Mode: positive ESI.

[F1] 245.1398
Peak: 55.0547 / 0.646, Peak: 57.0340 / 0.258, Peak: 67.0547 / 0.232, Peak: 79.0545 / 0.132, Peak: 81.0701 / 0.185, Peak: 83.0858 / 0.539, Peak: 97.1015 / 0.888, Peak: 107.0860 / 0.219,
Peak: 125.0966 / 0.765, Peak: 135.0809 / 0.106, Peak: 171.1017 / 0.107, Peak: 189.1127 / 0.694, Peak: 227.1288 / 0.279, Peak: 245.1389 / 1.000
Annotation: The ion is C12H21O5+. (p = 1.00). Retention 4.4 min.
Fragment ions: m/z 55.0547 C4H7+ | m/z 57.0340 C3H5O+ | m/z 67.0547 C5H7+ | m/z 79.0545 C6H7+ | m/z 81.0701 C6H9+ | m/z 83.0858 C6H11+ | m/z 97.1015 C7H13+ | m/z 107.0860 C8H11+ | m/z 125.0966 C8H13O+ | m/z 135.0809 C9H11O+ | m/z 171.1017 C9H15O3+ | m/z 189.1127 C9H17O4+ | m/z 227.1288 C12H19O4+ | m/z 245.1389 C12H21O5+ (precursor)

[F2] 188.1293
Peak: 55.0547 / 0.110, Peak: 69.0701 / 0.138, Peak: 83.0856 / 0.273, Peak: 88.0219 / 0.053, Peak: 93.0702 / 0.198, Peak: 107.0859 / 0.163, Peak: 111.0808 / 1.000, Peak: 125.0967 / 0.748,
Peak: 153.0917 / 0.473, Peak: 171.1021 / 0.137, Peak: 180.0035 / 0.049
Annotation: The ion is C9H18NO3+. Class: Lactones. (p = 1.00). Retention 4.4 min.
Fragment ions: m/z 55.0547 C4H7+ | m/z 69.0701 C5H9+ | m/z 83.0856 C6H11+ | m/z 93.0702 C7H9+ | m/z 107.0859 C8H11+ | m/z 111.0808 C7H11O+ | m/z 125.0967 C8H13O+ | m/z 153.0917 C9H13O2+ | m/z 171.1021 C9H15O3+

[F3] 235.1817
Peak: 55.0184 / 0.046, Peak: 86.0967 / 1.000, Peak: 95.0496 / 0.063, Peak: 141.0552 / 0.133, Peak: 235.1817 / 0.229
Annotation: C14H23N2O+; most likely C14H22N2O as [M+H]+. No structure assigned. (p = 0.98). Retention 4.4 min.
Fragment ions: m/z 55.0184 C3H3O+ | m/z 86.0967 C5H12N+ | m/z 95.0496 C6H7O+ | m/z 235.1817 C14H23N2O+ (precursor)

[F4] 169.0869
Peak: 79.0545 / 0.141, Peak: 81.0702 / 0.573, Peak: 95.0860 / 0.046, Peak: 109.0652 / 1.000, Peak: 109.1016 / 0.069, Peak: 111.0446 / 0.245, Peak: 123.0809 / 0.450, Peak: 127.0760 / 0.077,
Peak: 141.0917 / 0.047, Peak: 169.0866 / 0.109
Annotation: C9H13O3+; most likely C9H12O3 as [M+H]+. No structure assigned. (p = 0.82). Retention 4.4 min.
Structure candidates for C9H12O3 [M+H]+, most likely first: 3-methyl-2-(3-oxobutyl)-2H-furan-5-one, CC(=O)CCC1OC(=O)C=C1C 27% | 3,5-dimethyl-5-(2-oxopropyl)furan-2-one, CC(=O)CC1(C)C=C(C)C(=O)O1 14% | CC(=O)CCC1=C(C)COC1=O (in silico) 5% | other 54%
Fragment ions: m/z 79.0545 C6H7+ | m/z 81.0702 C6H9+ | m/z 95.0860 C7H11+ | m/z 109.0652 C7H9O+ | m/z 111.0446 C6H7O2+ | m/z 123.0809 C8H11O+ | m/z 127.0760 C7H11O2+ | m/z 141.0917 C8H13O2+ | m/z 169.0866 C9H13O3+ (precursor)

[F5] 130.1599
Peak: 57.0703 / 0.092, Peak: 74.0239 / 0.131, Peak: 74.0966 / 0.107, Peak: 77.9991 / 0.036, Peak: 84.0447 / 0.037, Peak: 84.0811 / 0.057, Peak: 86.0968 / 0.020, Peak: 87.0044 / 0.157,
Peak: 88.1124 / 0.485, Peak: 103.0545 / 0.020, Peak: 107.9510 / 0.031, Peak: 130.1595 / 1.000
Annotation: The ion is C8H20N+. Class: Organonitrogen compounds. (p = 1.00). Retention 4.4 min.
Fragment ions: m/z 57.0703 C4H9+ | m/z 74.0966 C4H12N+ | m/z 86.0968 C5H12N+ | m/z 88.1124 C5H14N+ | m/z 130.1595 C8H20N+ (precursor)

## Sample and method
Organism or sample type: Mus musculus
Mass spectrometer: Q Exactive
Title: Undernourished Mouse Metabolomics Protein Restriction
